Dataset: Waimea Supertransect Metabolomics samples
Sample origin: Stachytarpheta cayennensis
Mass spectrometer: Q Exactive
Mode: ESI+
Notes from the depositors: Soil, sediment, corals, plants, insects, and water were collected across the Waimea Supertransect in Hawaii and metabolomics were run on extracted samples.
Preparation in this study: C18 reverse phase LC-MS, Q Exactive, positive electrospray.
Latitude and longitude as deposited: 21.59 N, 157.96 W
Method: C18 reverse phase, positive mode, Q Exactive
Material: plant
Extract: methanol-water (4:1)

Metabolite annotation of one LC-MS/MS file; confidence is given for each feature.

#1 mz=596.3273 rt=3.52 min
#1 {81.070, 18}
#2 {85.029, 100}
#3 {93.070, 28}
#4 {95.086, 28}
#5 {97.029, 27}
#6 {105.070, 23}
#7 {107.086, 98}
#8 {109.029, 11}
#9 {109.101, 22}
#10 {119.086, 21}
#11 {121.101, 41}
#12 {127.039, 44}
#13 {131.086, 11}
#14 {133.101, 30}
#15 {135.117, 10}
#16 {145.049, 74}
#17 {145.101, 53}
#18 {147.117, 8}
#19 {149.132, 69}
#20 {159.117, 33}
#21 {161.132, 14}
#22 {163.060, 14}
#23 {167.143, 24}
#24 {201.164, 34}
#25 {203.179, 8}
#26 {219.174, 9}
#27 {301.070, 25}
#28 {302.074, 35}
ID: C27H50NO13+; most likely C27H46O13 as [M+NH4]+. No structure assigned. Estimated probability 0.99.
Fragment ions: 81.070 C6H9+; 85.029 C4H5O2+; 93.070 C7H9+; 95.086 C7H11+; 97.029 C5H5O2+; 105.070 C8H9+; 107.086 C8H11+; 109.029 C6H5O2+; 109.101 C8H13+; 119.086 C9H11+; 121.101 C9H13+; 127.039 C6H7O3+; 131.086 C10H11+; 133.101 C10H13+; 135.117 C10H15+; 145.049 C6H9O4+; 145.101 C11H13+; 147.117 C11H15+; 149.132 C11H17+; 159.117 C12H15+; 161.132 C12H17+; 163.060 C6H11O5+; 167.143 C11H19O+; 201.164 C15H21+; 203.179 C15H23+; 219.174 C15H23O+; 301.070 C16H13O6+

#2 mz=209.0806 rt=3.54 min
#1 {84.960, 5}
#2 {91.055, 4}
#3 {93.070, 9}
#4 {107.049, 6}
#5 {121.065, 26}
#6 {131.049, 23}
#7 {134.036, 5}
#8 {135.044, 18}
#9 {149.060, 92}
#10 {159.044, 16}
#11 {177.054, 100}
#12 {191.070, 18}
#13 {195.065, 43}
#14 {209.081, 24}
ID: Composition C11H13O4+; not identified further. Estimated probability 1.00.
Fragment ions: 91.055 C7H7+; 93.070 C7H9+; 107.049 C7H7O+; 121.065 C8H9O+ loss of C3H4O3; 131.049 C9H7O+ loss of C2H6O3; 135.044 C8H7O2+ loss of C3H6O2; 149.060 C9H9O2+ loss of C2H4O2; 159.044 C10H7O2+ loss of CH6O2; 177.054 C10H9O3+ loss of CH4O; 191.070 C11H11O3+ loss of H2O; 195.065 C10H11O4+ loss of CH2; 209.081 precursor

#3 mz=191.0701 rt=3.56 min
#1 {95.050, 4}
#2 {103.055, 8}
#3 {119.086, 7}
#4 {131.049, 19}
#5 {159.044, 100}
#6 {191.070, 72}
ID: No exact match. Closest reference: Sinapyl alcohol, COc1cc(C=CCO)cc(OC)c1O ([M+H-H2O]+ 193.0859), shifted by -2.0157 (-H2). 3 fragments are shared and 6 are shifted. Ion formula C11H11O3+. Treat the relationship as a lead only. Possibly an in-source product of 2.
Fragment ions: 95.050 C6H7O+ loss of C5H4O2; 103.055 C8H7+ loss of C3H4O3; 119.086 C9H11+ loss of C2O3; 131.049 C9H7O+ loss of C2H4O2; 159.044 C10H7O2+ loss of CH4O; 191.070 precursor

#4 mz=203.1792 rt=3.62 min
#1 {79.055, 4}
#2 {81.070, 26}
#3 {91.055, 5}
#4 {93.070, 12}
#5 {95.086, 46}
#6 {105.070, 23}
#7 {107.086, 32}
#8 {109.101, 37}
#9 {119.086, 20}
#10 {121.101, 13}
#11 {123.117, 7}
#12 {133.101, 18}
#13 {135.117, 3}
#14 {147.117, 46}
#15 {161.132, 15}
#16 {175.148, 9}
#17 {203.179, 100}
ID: Composition C15H23+; not identified further. Estimated probability 1.00.
Fragment ions: 79.055 C6H7+; 81.070 C6H9+; 91.055 C7H7+; 93.070 C7H9+; 95.086 C7H11+; 105.070 C8H9+ loss of C7H14; 107.086 C8H11+ loss of C7H12; 109.101 C8H13+ loss of C7H10; 119.086 C9H11+ loss of C6H12; 121.101 C9H13+ loss of C6H10; 123.117 C9H15+ loss of C6H8; 133.101 C10H13+ loss of C5H10; 135.117 C10H15+ loss of C5H8; 147.117 C11H15+ loss of C4H8; 161.132 C12H17+ loss of C3H6; 175.148 C13H19+ loss of C2H4; 203.179 precursor

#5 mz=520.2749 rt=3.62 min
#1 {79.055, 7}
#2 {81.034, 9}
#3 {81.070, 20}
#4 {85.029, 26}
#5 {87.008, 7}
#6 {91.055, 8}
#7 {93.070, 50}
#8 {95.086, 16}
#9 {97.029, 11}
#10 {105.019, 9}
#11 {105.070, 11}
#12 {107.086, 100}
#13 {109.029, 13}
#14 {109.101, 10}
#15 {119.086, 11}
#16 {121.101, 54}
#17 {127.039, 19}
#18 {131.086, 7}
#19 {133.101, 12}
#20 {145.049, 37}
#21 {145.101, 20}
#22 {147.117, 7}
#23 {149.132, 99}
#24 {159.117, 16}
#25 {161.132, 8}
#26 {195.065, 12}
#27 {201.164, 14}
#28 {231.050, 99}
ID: C24H42NO11+; most likely C24H38O11 as [M+NH4]+. No structure assigned. Estimated probability 1.00.
Fragment ions: 79.055 C6H7+; 81.034 C5H5O+; 81.070 C6H9+; 85.029 C4H5O2+; 87.008 C3H3O3+; 91.055 C7H7+; 93.070 C7H9+; 95.086 C7H11+; 97.029 C5H5O2+; 105.019 C3H5O4+; 105.070 C8H9+; 107.086 C8H11+; 109.029 C6H5O2+; 109.101 C8H13+; 119.086 C9H11+; 121.101 C9H13+; 127.039 C6H7O3+; 131.086 C10H11+; 133.101 C10H13+; 145.049 C6H9O4+; 145.101 C11H13+; 147.117 C11H15+; 149.132 C11H17+; 159.117 C12H15+; 161.132 C12H17+; 195.065 C10H11O4+; 201.164 C15H21+; 231.050 C9H11O7+

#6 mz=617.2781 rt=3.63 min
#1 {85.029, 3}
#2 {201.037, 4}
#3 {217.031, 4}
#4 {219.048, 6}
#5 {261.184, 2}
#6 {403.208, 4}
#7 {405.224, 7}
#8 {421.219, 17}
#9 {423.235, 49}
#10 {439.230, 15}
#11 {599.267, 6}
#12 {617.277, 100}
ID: C27H46NaO14+; most likely C27H46O14 as [M+Na]+. No structure assigned. Estimated probability 0.97.
Fragment ions: 85.029 C4H5O2+; 201.037 C6H10NaO6+; 217.031 C6H10NaO7+; 219.048 C6H12NaO7+; 405.224 C21H34NaO6+; 421.219 C21H34NaO7+; 423.235 C21H36NaO7+; 439.230 C21H36NaO8+; 599.267 C27H44NaO13+ loss of H2O; 617.277 precursor

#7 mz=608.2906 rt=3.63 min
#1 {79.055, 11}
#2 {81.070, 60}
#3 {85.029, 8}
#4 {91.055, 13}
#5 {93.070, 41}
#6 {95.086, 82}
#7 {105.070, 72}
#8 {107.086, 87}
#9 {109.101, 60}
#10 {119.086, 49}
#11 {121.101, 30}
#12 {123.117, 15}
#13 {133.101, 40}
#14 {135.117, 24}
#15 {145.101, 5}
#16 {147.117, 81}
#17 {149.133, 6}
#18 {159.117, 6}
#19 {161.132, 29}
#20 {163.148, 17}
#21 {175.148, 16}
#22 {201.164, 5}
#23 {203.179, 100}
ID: C27H46NO14+; most likely C27H42O14 as [M+NH4]+. No structure assigned. Estimated probability 0.98.
Fragment ions: 79.055 C6H7+; 81.070 C6H9+; 85.029 C4H5O2+; 91.055 C7H7+; 93.070 C7H9+; 95.086 C7H11+; 105.070 C8H9+; 107.086 C8H11+; 109.101 C8H13+; 119.086 C9H11+; 121.101 C9H13+; 123.117 C9H15+; 133.101 C10H13+; 135.117 C10H15+; 145.101 C11H13+; 147.117 C11H15+; 149.133 C11H17+; 159.117 C12H15+; 161.132 C12H17+; 163.148 C12H19+; 175.148 C13H19+; 201.164 C15H21+; 203.179 C15H23+

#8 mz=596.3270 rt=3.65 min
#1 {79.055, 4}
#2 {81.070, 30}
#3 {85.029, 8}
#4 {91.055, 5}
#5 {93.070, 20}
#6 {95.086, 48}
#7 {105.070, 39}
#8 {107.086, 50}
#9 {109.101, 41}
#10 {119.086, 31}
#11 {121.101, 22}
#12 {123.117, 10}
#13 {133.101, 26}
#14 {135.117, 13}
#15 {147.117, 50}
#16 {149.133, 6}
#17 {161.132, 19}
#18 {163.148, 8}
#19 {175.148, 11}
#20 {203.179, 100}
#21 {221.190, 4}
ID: C27H50NO13+; most likely C27H46O13 as [M+NH4]+. No structure assigned. Estimated probability 0.98.
Fragment ions: 79.055 C6H7+; 81.070 C6H9+; 85.029 C4H5O2+; 91.055 C7H7+; 93.070 C7H9+; 95.086 C7H11+; 105.070 C8H9+; 107.086 C8H11+; 109.101 C8H13+; 119.086 C9H11+; 121.101 C9H13+; 123.117 C9H15+; 133.101 C10H13+; 135.117 C10H15+; 147.117 C11H15+; 149.133 C11H17+; 161.132 C12H17+; 163.148 C12H19+; 175.148 C13H19+; 203.179 C15H23+; 221.190 C15H25O+

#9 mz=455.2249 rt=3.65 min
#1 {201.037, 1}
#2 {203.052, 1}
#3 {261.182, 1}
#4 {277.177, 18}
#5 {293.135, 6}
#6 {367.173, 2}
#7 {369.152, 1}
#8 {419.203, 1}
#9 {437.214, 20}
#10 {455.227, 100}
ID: C21H36NaO9+; most likely C21H36O9 as [M+Na]+. No structure assigned. Estimated probability 0.98.
Fragment ions: 201.037 C6H10NaO6+; 277.177 C15H26NaO3+; 293.135 C14H22NaO5+; 367.173 C17H28NaO7+ loss of C4H8O2; 369.152 C16H26NaO8+ loss of C5H10O; 437.214 C21H34NaO8+ loss of H2O; 455.227 precursor

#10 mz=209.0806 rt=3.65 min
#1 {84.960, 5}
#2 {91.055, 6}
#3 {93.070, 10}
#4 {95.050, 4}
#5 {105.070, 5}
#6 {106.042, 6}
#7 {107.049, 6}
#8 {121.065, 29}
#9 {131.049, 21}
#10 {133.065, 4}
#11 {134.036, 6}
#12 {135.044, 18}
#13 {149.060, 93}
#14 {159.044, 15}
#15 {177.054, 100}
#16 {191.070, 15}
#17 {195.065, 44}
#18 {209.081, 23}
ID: Composition C11H13O4+; not identified further. Estimated probability 1.00.
Fragment ions: 91.055 C7H7+; 93.070 C7H9+; 95.050 C6H7O+; 105.070 C8H9+; 107.049 C7H7O+; 121.065 C8H9O+ loss of C3H4O3; 131.049 C9H7O+ loss of C2H6O3; 133.065 C9H9O+ loss of C2H4O3; 135.044 C8H7O2+ loss of C3H6O2; 149.060 C9H9O2+ loss of C2H4O2; 159.044 C10H7O2+ loss of CH6O2; 177.054 C10H9O3+ loss of CH4O; 191.070 C11H11O3+ loss of H2O; 195.065 C10H11O4+ loss of CH2; 209.081 precursor

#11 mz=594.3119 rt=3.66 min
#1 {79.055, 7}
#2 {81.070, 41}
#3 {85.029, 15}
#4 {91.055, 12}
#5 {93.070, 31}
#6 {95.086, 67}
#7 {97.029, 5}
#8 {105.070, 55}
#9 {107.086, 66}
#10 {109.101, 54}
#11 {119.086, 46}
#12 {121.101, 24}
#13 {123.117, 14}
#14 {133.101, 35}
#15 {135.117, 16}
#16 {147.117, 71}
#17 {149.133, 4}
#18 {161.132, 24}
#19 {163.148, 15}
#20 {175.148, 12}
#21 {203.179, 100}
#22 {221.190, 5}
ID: C27H48NO13+; most likely C27H44O13 as [M+NH4]+. No structure assigned. Estimated probability 0.99.
Fragment ions: 79.055 C6H7+; 81.070 C6H9+; 85.029 C4H5O2+; 91.055 C7H7+; 93.070 C7H9+; 95.086 C7H11+; 97.029 C5H5O2+; 105.070 C8H9+; 107.086 C8H11+; 109.101 C8H13+; 119.086 C9H11+; 121.101 C9H13+; 123.117 C9H15+; 133.101 C10H13+; 135.117 C10H15+; 147.117 C11H15+; 149.133 C11H17+; 161.132 C12H17+; 163.148 C12H19+; 175.148 C13H19+; 203.179 C15H23+; 221.190 C15H25O+

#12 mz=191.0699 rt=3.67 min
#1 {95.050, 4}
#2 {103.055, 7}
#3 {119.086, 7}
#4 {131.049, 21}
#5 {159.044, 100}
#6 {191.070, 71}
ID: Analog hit: Sinapyl alcohol | COc1cc(C=CCO)cc(OC)c1O | [M+H-H2O]+ | delta -2.0157 | -H2. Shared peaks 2, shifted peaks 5. Ion formula C11H11O3+. Treat the relationship as a lead only. May be an in-source fragment of 10.
Fragment ions: 95.050 C6H7O+ loss of C5H4O2; 103.055 C8H7+ loss of C3H4O3; 119.086 C9H11+ loss of C2O3; 131.049 C9H7O+ loss of C2H4O2; 159.044 C10H7O2+ loss of CH4O; 191.070 precursor

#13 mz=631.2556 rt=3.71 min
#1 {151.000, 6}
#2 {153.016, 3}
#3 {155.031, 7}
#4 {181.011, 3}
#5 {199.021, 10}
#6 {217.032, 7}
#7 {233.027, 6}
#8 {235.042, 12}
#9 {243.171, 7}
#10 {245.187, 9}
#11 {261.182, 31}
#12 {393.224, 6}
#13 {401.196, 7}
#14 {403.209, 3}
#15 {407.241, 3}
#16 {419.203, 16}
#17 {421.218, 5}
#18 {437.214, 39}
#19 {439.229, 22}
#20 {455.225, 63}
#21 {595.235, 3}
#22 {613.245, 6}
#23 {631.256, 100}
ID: Composition C27H44NaO15+; not identified further. Estimated probability 0.92.
Fragment ions: 151.000 C5H4NaO4+; 153.016 C5H6NaO4+; 155.031 C5H8NaO4+; 181.011 C6H6NaO5+; 199.021 C6H8NaO6+; 217.032 C6H10NaO7+; 233.027 C6H10NaO8+; 235.042 C6H12NaO8+; 243.171 C15H24NaO+; 245.187 C15H26NaO+; 261.182 C15H26NaO2+; 393.224 C20H34NaO6+; 403.209 C21H32NaO6+; 407.241 C21H36NaO6+; 437.214 C21H34NaO8+; 439.229 C21H36NaO8+; 455.225 C21H36NaO9+; 631.256 precursor

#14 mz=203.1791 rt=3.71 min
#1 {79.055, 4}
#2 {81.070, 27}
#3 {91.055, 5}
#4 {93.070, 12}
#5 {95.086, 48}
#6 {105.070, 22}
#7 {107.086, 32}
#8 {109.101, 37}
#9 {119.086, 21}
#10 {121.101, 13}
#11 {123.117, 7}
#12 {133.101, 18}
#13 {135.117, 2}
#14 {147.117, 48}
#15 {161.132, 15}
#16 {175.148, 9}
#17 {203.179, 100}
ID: Composition C15H23+; not identified further. Estimated probability 1.00.
Fragment ions: 79.055 C6H7+; 81.070 C6H9+; 91.055 C7H7+; 93.070 C7H9+; 95.086 C7H11+; 105.070 C8H9+ loss of C7H14; 107.086 C8H11+ loss of C7H12; 109.101 C8H13+ loss of C7H10; 119.086 C9H11+ loss of C6H12; 121.101 C9H13+ loss of C6H10; 123.117 C9H15+ loss of C6H8; 133.101 C10H13+ loss of C5H10; 135.117 C10H15+ loss of C5H8; 147.117 C11H15+ loss of C4H8; 161.132 C12H17+ loss of C3H6; 175.148 C13H19+ loss of C2H4; 203.179 precursor

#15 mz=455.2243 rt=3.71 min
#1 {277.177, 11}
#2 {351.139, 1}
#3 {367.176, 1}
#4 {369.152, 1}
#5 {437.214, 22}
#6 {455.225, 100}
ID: C21H36NaO9+; most likely C21H36O9 as [M+Na]+. No structure assigned. Estimated probability 0.98.
Fragment ions: 277.177 C15H26NaO3+; 367.176 C19H27O7+ loss of C2H9NaO2; 369.152 C16H26NaO8+ loss of C5H10O; 437.214 C21H34NaO8+ loss of H2O; 455.225 precursor

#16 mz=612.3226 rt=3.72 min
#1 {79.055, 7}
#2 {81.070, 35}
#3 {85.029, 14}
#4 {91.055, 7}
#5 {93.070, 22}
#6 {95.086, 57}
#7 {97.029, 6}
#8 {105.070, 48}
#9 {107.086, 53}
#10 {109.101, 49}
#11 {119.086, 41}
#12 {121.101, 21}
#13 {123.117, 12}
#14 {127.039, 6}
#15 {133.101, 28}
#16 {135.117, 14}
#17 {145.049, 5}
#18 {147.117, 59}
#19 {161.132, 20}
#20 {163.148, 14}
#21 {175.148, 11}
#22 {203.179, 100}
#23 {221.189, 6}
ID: C27H50NO14+; most likely C27H46O14 as [M+NH4]+. No structure assigned. Estimated probability 0.98.
Fragment ions: 79.055 C6H7+; 81.070 C6H9+; 85.029 C4H5O2+; 91.055 C7H7+; 93.070 C7H9+; 95.086 C7H11+; 97.029 C5H5O2+; 105.070 C8H9+; 107.086 C8H11+; 109.101 C8H13+; 119.086 C9H11+; 121.101 C9H13+; 123.117 C9H15+; 127.039 C6H7O3+; 133.101 C10H13+; 135.117 C10H15+; 145.049 C6H9O4+; 147.117 C11H15+; 161.132 C12H17+; 163.148 C12H19+; 175.148 C13H19+; 203.179 C15H23+; 221.189 C15H25O+

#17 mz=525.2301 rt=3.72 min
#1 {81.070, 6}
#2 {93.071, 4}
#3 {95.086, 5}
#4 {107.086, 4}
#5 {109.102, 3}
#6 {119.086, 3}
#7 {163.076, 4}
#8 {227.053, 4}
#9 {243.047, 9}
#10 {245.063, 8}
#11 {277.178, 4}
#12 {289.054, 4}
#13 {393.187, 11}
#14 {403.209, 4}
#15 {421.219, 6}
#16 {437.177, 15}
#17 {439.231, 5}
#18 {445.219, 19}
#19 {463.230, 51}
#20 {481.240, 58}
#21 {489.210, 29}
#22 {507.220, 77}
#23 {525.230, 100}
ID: C24H38NaO11+; most likely C24H38O11 as [M+Na]+. No structure assigned. Estimated probability 0.96.
Fragment ions: 81.070 C6H9+; 93.071 C7H9+; 95.086 C7H11+; 107.086 C8H11+; 109.102 C8H13+; 119.086 C9H11+; 163.076 C10H11O2+; 227.053 C8H12NaO6+; 245.063 C8H14NaO7+; 277.178 C15H26NaO3+; 403.209 C21H32NaO6+; 421.219 C21H34NaO7+; 439.231 C21H36NaO8+ loss of C3H2O3; 445.219 C23H34NaO7+ loss of CH4O4; 463.230 C23H36NaO8+ loss of CH2O3; 481.240 C23H38NaO9+ loss of CO2; 507.220 C24H36NaO10+ loss of H2O; 525.230 precursor

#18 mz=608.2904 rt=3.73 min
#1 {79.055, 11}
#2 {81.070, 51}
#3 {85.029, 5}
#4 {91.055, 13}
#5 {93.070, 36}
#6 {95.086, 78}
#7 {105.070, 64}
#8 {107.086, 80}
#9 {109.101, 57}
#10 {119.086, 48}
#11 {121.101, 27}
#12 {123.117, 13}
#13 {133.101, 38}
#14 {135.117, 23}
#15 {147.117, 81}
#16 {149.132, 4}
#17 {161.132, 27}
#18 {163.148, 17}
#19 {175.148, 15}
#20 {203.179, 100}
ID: C27H46NO14+; most likely C27H42O14 as [M+NH4]+. No structure assigned. Estimated probability 0.98.
Fragment ions: 79.055 C6H7+; 81.070 C6H9+; 85.029 C4H5O2+; 91.055 C7H7+; 93.070 C7H9+; 95.086 C7H11+; 105.070 C8H9+; 107.086 C8H11+; 109.101 C8H13+; 119.086 C9H11+; 121.101 C9H13+; 123.117 C9H15+; 133.101 C10H13+; 135.117 C10H15+; 147.117 C11H15+; 149.132 C11H17+; 161.132 C12H17+; 163.148 C12H19+; 175.148 C13H19+; 203.179 C15H23+

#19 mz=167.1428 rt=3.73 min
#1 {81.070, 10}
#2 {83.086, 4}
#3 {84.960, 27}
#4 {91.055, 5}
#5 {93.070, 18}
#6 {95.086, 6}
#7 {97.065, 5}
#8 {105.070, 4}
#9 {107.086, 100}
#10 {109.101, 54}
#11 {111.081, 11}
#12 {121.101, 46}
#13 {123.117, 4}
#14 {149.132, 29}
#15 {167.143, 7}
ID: Composition C11H19O+; not identified further. Estimated probability 1.00.
Fragment ions: 81.070 C6H9+ loss of C5H10O; 83.086 C6H11+ loss of C5H8O; 91.055 C7H7+ loss of C4H12O; 93.070 C7H9+ loss of C4H10O; 95.086 C7H11+ loss of C4H8O; 97.065 C6H9O+ loss of C5H10; 105.070 C8H9+ loss of C3H10O; 107.086 C8H11+ loss of C3H8O; 109.101 C8H13+ loss of C3H6O; 111.081 C7H11O+ loss of C4H8; 121.101 C9H13+ loss of C2H6O; 123.117 C9H15+ loss of C2H4O; 149.132 C11H17+ loss of H2O; 167.143 precursor

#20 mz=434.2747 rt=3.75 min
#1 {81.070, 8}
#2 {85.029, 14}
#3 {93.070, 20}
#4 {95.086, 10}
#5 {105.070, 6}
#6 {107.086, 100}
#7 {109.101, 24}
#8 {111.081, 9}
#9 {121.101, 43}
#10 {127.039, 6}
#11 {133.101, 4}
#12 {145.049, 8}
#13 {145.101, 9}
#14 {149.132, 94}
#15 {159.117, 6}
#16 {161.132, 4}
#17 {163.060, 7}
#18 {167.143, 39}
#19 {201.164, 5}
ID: C21H40NO8+; most likely C21H36O8 as [M+NH4]+. No structure assigned. Estimated probability 0.99.
Fragment ions: 81.070 C6H9+; 85.029 C4H5O2+; 93.070 C7H9+; 95.086 C7H11+; 105.070 C8H9+; 107.086 C8H11+; 109.101 C8H13+; 111.081 C7H11O+; 121.101 C9H13+; 127.039 C6H7O3+; 133.101 C10H13+; 145.049 C6H9O4+; 145.101 C11H13+; 149.132 C11H17+; 159.117 C12H15+; 161.132 C12H17+; 163.060 C6H11O5+; 167.143 C11H19O+; 201.164 C15H21+

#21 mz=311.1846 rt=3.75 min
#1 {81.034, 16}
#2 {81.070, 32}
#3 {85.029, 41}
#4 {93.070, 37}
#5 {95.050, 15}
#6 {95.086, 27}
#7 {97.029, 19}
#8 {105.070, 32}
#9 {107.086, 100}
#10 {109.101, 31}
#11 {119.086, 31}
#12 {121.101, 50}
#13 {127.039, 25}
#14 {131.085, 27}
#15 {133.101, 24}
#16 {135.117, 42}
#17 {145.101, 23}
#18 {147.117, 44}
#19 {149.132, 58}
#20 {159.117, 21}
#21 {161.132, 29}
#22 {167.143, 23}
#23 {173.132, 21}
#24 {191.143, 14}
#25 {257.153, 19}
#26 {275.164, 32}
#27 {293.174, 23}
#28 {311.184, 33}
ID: Best ion formula, uncertain: C17H27O5+. Estimated probability 0.69.
Fragment ions: 81.034 C5H5O+; 81.070 C6H9+; 85.029 C4H5O2+; 93.070 C7H9+; 95.050 C6H7O+; 95.086 C7H11+; 97.029 C5H5O2+; 105.070 C8H9+; 107.086 C8H11+; 109.101 C8H13+; 119.086 C9H11+; 121.101 C9H13+; 127.039 C6H7O3+; 131.085 C10H11+; 133.101 C10H13+; 135.117 C10H15+; 145.101 C11H13+; 147.117 C11H15+; 149.132 C11H17+; 159.117 C12H15+; 161.132 C12H17+; 167.143 C11H19O+; 173.132 C13H17+; 191.143 C13H19O+; 257.153 C17H21O2+ loss of 3 H2O; 275.164 C17H23O3+ loss of 2 H2O; 311.184 precursor

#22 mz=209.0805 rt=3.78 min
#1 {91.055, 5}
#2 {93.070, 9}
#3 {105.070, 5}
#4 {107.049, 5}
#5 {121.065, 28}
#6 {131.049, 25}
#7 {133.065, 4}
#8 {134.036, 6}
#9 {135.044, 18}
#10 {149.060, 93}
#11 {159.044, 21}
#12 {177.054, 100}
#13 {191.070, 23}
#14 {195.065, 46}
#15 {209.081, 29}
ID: Composition C11H13O4+; not identified further. Estimated probability 1.00.
Fragment ions: 91.055 C7H7+; 93.070 C7H9+; 105.070 C8H9+; 107.049 C7H7O+; 121.065 C8H9O+ loss of C3H4O3; 131.049 C9H7O+ loss of C2H6O3; 133.065 C9H9O+ loss of C2H4O3; 135.044 C8H7O2+ loss of C3H6O2; 149.060 C9H9O2+ loss of C2H4O2; 159.044 C10H7O2+ loss of CH6O2; 177.054 C10H9O3+ loss of CH4O; 191.070 C11H11O3+ loss of H2O; 195.065 C10H11O4+ loss of CH2; 209.081 precursor
